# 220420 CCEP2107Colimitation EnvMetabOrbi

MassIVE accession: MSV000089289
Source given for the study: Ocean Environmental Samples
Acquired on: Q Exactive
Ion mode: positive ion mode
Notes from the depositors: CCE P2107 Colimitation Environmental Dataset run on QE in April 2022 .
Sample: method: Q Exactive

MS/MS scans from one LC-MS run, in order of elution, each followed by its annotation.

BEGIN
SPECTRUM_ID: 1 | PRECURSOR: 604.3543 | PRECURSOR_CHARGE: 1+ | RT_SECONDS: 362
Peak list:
• 83.0493=5 "C5H7O+"
• 87.0442=6 "C4H7O2+"
• 89.0598=13 "C4H9O2+"
• 99.0442=5 "C5H7O2+"
• 101.0598=4 "C5H9O2+"
• 103.0391=24 "C4H7O3+"
• 115.0755=75 "C6H11O2+"
• 117.0547=64 "C5H9O3+"
• 127.0755=100 "C7H11O2+"
• 133.0860=8 "C6H13O3+"
• 141.0911=17 "C8H13O2+"
• 161.0811=6 "C7H13O4+"
END
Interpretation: C26H54NO14+; most likely C26H50O14 as [M+NH4]+. No structure assigned. Class: Carboxylic acids and derivatives.
Possible structures for C26H50O14 [M+NH4]+ (probability): C=COCCOCCOCCOCCOCCOCCOCCOCCOCCOCCOCCOCC(=O)O (10%) | CC(C)(C)OC(=O)COCCOCCOCCOCCOCCOCCOCCOCCOCCOCC(=O)O (4%) | none of these (86%)

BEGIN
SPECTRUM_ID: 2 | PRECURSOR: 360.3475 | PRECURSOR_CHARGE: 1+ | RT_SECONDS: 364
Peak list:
• 81.0701=16 "C6H9+"
• 83.0858=7 "C6H11+"
• 93.0700=4
• 95.0856=20 "C7H11+"
• 97.1013=6 "C7H13+"
• 107.0856=4 "C8H11+"
• 109.1013=13 "C8H13+"
• 121.1012=3
• 123.1169=5 "C9H15+"
• 177.0910=4
• 191.1067=3
• 205.0864=4
• 205.1225=3
• 219.1019=5
• 233.0812=4
• 233.1174=4
• 237.1119=5
• 247.0966=5
• 247.1338=4
• 265.1075=6
• 265.1435=4
• 275.1279=3
• 279.1231=4
• 283.1181=3
• 293.1020=5
• 293.1386=4
• 294.3158=11 "C20H40N+"
• 297.1338=4
• 306.3159=7 "C21H40N+"
• 307.1542=4
• 311.1126=5
• 324.3265=100 "C21H42NO+"
• 325.1284=9
• 325.1649=5
• 342.3370=60 "C21H44NO2+"
• 360.3476=64 "precursor"
END
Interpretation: C21H46NO3+; most likely C21H45NO3 as [M+H]+. No structure assigned.

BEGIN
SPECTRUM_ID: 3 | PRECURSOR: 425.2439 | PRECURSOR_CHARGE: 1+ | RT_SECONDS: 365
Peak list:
• 123.0806=3
• 161.1078=3
• 163.0758=3
• 165.1026=10 "C9H13N2O+"
• 173.0960=3
• 175.0755=5 "C11H11O2+"
• 177.0907=4 "C11H13O2+"
• 187.0753=3
• 189.0913=3
• 201.0911=6 "C13H13O2+"
• 203.1182=100 "C12H15N2O+"
• 215.1074=4
• 217.1226=28 "C14H17O2+"
• 225.1282=3
• 243.1383=57 "C16H19O2+"
• 261.1489=25 "C16H21O3+"
• 269.1174=3
• 329.1385=4
• 347.1489=3
• 390.1590=5
• 407.1710=3
• 407.2317=14
• 408.1685=4
• 425.2452=9 "precursor"
END
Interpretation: The ion is C25H33N2O4+.

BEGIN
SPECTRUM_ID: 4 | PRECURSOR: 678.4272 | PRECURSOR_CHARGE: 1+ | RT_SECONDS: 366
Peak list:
• 87.0443=14 "C4H7O2+"
• 89.0599=31 "C4H9O2+"
• 99.0442=5 "C5H7O2+"
• 115.0755=100 "C6H11O2+"
• 117.0547=14 "C5H9O3+"
• 127.0755=20 "C7H11O2+"
• 131.0706=4
• 133.0861=20 "C6H13O3+"
• 141.0912=12 "C8H13O2+"
• 177.1126=4 "C8H17O4+"
END
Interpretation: C30H64NO15+; most likely C30H60O15 as [M+NH4]+. No structure assigned.
Possible structures for C30H60O15 [M+NH4]+ (probability): CCCC(=O)OCCOCCOCCOCCOCCOCCOCCOCCOCCOCCOCCOCCOCCO (in silico) (14%) | C=COCCOCCOCCOCCOCCOCCOCCOCCOCCOCCOCCOCCOCCOCCO (11%) | CC(C)C(=O)OCCOCCOCCOCCOCCOCCOCCOCCOCCOCCOCCOCCOCCO (in silico) (4%) | none of these (71%)

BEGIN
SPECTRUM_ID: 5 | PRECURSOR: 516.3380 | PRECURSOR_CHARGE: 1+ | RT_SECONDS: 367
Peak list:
• 89.0599=24 "C4H9O2+"
• 97.0650=5 "C6H9O+"
• 101.0599=20 "C5H9O2+"
• 113.0599=4 "C6H9O2+"
• 117.0548=27 "C5H9O3+"
• 129.0912=100 "C7H13O2+"
• 133.0860=17 "C6H13O3+"
• 141.0911=14 "C8H13O2+"
• 177.1125=4 "C8H17O4+"
• 371.2278=6 "C16H35O9+"
END
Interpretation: C23H50NO11+; most likely C23H46O11 as [M+NH4]+. No structure assigned.

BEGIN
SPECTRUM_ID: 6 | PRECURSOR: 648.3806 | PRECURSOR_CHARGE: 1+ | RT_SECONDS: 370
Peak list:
• 83.0494=4 "C5H7O+"
• 89.0599=9 "C4H9O2+"
• 101.0599=3
• 103.0391=5 "C4H7O3+"
• 115.0755=16 "C6H11O2+"
• 117.0548=83 "C5H9O3+"
• 127.0755=100 "C7H11O2+"
• 133.0860=6 "C6H13O3+"
• 161.0811=8 "C7H13O4+"
END
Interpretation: C28H58NO15+; most likely C28H54O15 as [M+NH4]+. No structure assigned.

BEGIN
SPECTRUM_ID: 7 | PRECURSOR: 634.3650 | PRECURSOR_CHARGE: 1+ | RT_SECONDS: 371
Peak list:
• 87.0442=21 "C4H7O2+"
• 89.0599=17 "C4H9O2+"
• 99.0442=6 "C5H7O2+"
• 99.0805=5 "C6H11O+"
• 117.0547=100 "C5H9O3+"
• 131.0704=99 "C6H11O3+"
• 133.0860=13 "C6H13O3+"
• 161.0811=9 "C7H13O4+"
• 175.0968=8 "C8H15O4+"
• 634.3668=3 "precursor"
END
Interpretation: C27H56NO15+; most likely C27H52O15 as [M+NH4]+. No structure assigned. Class: Carboxylic acids and derivatives.
Possible structures for C27H52O15 [M+NH4]+ (probability): COC(=O)CCOCCOCCOCCOCCOCCOCCOCCOCCOCCOCCOCCC(=O)O (23%) | COC(=O)CCOCCOCCOCCOCCOCCOCCOCCOCCOCCOCCOCC(=O)OC (20%) | CC(=O)OCCOCCOCCOCCOCCOCCOCCOCCOCCOCCOCCOCCC(=O)O (6%) | none of these (51%)

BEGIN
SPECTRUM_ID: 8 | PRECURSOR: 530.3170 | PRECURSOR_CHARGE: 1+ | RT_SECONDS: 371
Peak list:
• 87.0443=3
• 89.0599=11 "C4H9O2+"
• 99.0442=5 "C5H7O2+"
• 117.0548=70 "C5H9O3+"
• 133.0862=7 "C6H13O3+"
• 141.0912=100 "C8H13O2+"
• 161.0814=7 "C7H13O4+"
END
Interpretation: C23H48NO12+; most likely C23H44O12 as [M+NH4]+. No structure assigned. Class: Carboxylic acids and derivatives.

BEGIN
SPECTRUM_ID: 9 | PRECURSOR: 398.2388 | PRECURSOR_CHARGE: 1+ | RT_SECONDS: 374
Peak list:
• 99.0442=5 "C5H7O2+"
• 115.0755=28 "C6H11O2+"
• 117.0547=45 "C5H9O3+"
• 127.0755=6 "C7H11O2+"
• 141.0912=100 "C8H13O2+"
• 161.0812=7 "C7H13O4+"
• 215.1074=3
• 229.1241=3
• 243.1384=3
• 257.1180=4
• 257.1542=3
• 271.1337=3
• 275.1284=3
• 285.1129=4
• 285.1492=4
• 289.1441=4
• 299.1649=4
• 303.1235=6
• 303.1599=4
• 317.1393=6
• 317.1757=5
• 321.1339=3
• 331.1184=4
• 331.1554=3
• 335.1497=6
• 345.1336=4
• 345.1711=6
• 349.1292=5
• 363.1442=11
• 363.1822=10
• 381.1551=8
• 381.1933=5
END
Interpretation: C17H36NO9+; most likely C17H32O9 as [M+NH4]+. No structure assigned. Class: Carboxylic acids and derivatives.

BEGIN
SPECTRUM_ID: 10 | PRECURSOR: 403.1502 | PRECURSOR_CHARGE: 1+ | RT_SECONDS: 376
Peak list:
• 213.1031=4 "C13H13N2O+"
• 227.0828=4
• 227.1190=4
• 241.0618=3
• 241.0974=12 "C14H13N2O2+"
• 255.1133=18 "C15H15N2O2+"
• 257.0927=4
• 269.0925=14 "C15H13N2O3+"
• 270.1000=3
• 283.1079=34 "C16H15N2O3+"
• 287.1395=4
• 311.1029=39 "C17H15N2O4+"
• 315.0975=3
• 315.1344=14 "C17H19N2O4+"
• 339.0979=9 "C18H15N2O5+"
• 343.1293=100 "C18H19N2O5+"
• 353.1113=3
• 371.1241=68 "C19H19N2O6+"
END
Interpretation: C20H23N2O7+; most likely C20H22N2O7 as [M+H]+. No structure assigned.

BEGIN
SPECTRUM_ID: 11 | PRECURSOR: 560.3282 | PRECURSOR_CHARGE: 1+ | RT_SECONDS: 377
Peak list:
• 89.0599=9 "C4H9O2+"
• 101.0599=22 "C5H9O2+"
• 113.0599=69 "C6H9O2+"
• 117.0547=100 "C5H9O3+"
• 133.0861=7 "C6H13O3+"
• 145.0861=16 "C7H13O3+"
• 161.0811=10 "C7H13O4+"
• 560.3281=4 "precursor"
END
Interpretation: C24H50NO13+; most likely C24H46O13 as [M+NH4]+. No structure assigned. Class: Carboxylic acids and derivatives.
Possible structures for C24H46O13 [M+NH4]+ (probability): CCOC(=O)CCOCCOCCOCCOCCOCCOCCOCCOCCOCC(=O)OC (37%) | COC(=O)CCOCCOCCOCCOCCOCCOCCOCCOCCOCCC(=O)OC (13%) | CCOC(=O)CCOCCOCCOCCOCCOCCOCCOCCOCCOCCC(=O)O (8%) | none of these (42%)

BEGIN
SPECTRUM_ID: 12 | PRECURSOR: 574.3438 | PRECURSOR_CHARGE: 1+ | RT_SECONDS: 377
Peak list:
• 87.0443=3
• 89.0599=12 "C4H9O2+"
• 99.0442=6 "C5H7O2+"
• 117.0548=80 "C5H9O3+"
• 133.0861=8 "C6H13O3+"
• 141.0912=100 "C8H13O2+"
• 161.0812=8 "C7H13O4+"
END
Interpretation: C25H52NO13+; most likely C25H48O13 as [M+NH4]+. No structure assigned. Class: Carboxylic acids and derivatives.
Possible structures for C25H48O13 [M+NH4]+ (probability): COC(=O)COCCOCCOCCOCCOCCOCCOCCOCCOCC(=O)OC(C)(C)C (11%) | none of these (89%)

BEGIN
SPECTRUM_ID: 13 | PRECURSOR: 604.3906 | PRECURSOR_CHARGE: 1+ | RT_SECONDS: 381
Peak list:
• 87.0443=7 "C4H7O2+"
• 89.0599=36 "C4H9O2+"
• 97.0650=6 "C6H9O+"
• 99.0442=6 "C5H7O2+"
• 101.0599=38 "C5H9O2+"
• 103.0392=3
• 113.0599=23 "C6H9O2+"
• 117.0548=79 "C5H9O3+"
• 129.0912=100 "C7H13O2+"
• 133.0862=27 "C6H13O3+"
• 141.0912=15 "C8H13O2+"
• 145.0860=6 "C7H13O3+"
• 161.0812=6 "C7H13O4+"
• 177.1123=6 "C8H17O4+"
• 459.2808=3
END
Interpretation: C27H58NO13+; most likely C27H54O13 as [M+NH4]+. No structure assigned.

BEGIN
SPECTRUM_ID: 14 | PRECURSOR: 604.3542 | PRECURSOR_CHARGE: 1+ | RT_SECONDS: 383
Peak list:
• 87.0442=3
• 89.0598=10 "C4H9O2+"
• 101.0598=22 "C5H9O2+"
• 113.0598=58 "C6H9O2+"
• 117.0547=100 "C5H9O3+"
• 133.0860=7 "C6H13O3+"
• 145.0860=17 "C7H13O3+"
• 161.0810=9 "C7H13O4+"
• 604.3547=4 "precursor"
END
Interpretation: C26H54NO14+; most likely C26H50O14 as [M+NH4]+. No structure assigned.
Possible structures for C26H50O14 [M+NH4]+ (probability): COC(=O)CCOCCOCCOCCOCCOCCOCCOCCOCCOCCOCCC(=O)OC (12%) | CCOC(=O)CCOCCOCCOCCOCCOCCOCCOCCOCCOCCOCC(=O)OC (9%) | COC(=O)COCCOCCOCCOCCOCCOCCOCCOCCOCCOCCOCC1CO1 (in silico) (3%) | none of these (76%)

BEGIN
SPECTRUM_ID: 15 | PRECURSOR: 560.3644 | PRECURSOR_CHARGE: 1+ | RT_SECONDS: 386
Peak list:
• 87.0442=4
• 89.0598=34 "C4H9O2+"
• 97.0649=6 "C6H9O+"
• 99.0442=5 "C5H7O2+"
• 129.0911=100 "C7H13O2+"
• 133.0860=25 "C6H13O3+"
• 141.0911=27 "C8H13O2+"
• 155.1068=31 "C9H15O2+"
• 177.1124=6 "C8H17O4+"
• 415.2539=3
END
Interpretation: C25H54NO12+; most likely C25H50O12 as [M+NH4]+. No structure assigned.

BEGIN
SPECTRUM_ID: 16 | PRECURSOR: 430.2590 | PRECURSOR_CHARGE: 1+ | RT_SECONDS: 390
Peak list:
• 79.0544=5 "C6H7+"
• 81.0701=3 "C6H9+"
• 82.0653=3 "C5H8N+"
• 84.0809=8 "C5H10N+"
• 91.0543=10 "C7H7+"
• 93.0700=21 "C7H9+"
• 95.0492=5 "C6H7O+"
• 95.0856=4 "C7H11+"
• 97.0648=3 "C6H9O+"
• 105.0700=7 "C8H9+"
• 107.0856=3 "C8H11+"
• 110.0965=20 "C7H12N+"
• 117.0699=7 "C9H9+"
• 119.0857=3 "C9H11+"
• 121.0649=11 "C8H9O+"
• 129.0700=3 "C10H9+"
• 131.0856=16 "C10H11+"
• 139.0754=3 "C8H11O2+"
• 141.0547=4 "C7H9O3+"
• 149.1201=4 "C10H15N+•"
• 155.0856=3 "C12H11+"
• 157.1013=6 "C12H13+"
• 159.0806=16 "C11H11O+"
• 159.1168=4 "C12H15+"
• 183.1168=8 "C14H15+"
• 211.1120=6 "C15H15O+"
• 218.1906=10 "C15H24N+"
• 229.1224=3 "C15H17O2+"
• 303.1226=3 "C17H19O5+"
• 317.1382=4 "C18H21O5+"
• 335.1492=4
• 363.1439=5
• 377.1581=3
• 381.1546=4
• 395.1700=5
• 430.2582=100 "precursor"
END
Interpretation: The ion is C25H36NO5+.

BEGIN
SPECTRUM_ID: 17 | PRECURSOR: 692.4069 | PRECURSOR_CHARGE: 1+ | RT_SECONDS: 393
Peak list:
• 87.0443=3
• 89.0599=12 "C4H9O2+"
• 101.0599=22 "C5H9O2+"
• 113.0598=41 "C6H9O2+"
• 117.0547=100 "C5H9O3+"
• 133.0861=8 "C6H13O3+"
• 145.0862=18 "C7H13O3+"
• 161.0811=9 "C7H13O4+"
END
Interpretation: C30H62NO16+ fits the precursor and fragments; [M+NH4]+ of C30H58O16. Structure not assigned.

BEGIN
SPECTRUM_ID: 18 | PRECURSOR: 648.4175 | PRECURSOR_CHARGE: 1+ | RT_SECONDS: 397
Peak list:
• 87.0443=8 "C4H7O2+"
• 89.0599=45 "C4H9O2+"
• 97.0650=7 "C6H9O+"
• 99.0442=10 "C5H7O2+"
• 129.0912=100 "C7H13O2+"
• 133.0861=29 "C6H13O3+"
• 141.0912=27 "C8H13O2+"
• 155.1069=36 "C9H15O2+"
• 177.1125=6 "C8H17O4+"
END
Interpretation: C29H62NO14+; most likely C29H58O14 as [M+NH4]+. No structure assigned.
Possible structures for C29H58O14 [M+NH4]+ (probability): CCC(C)C(=O)OCCOCCOCCOCCOCCOCCOCCOCCOCCOCCOCCOCCO (18%) | CC(C)CC(=O)OCCOCCOCCOCCOCCOCCOCCOCCOCCOCCOCCOCCO (in silico) (6%) | CCCCC(=O)OCCOCCOCCOCCOCCOCCOCCOCCOCCOCCOCCOCCO (in silico) (5%) | none of these (71%)
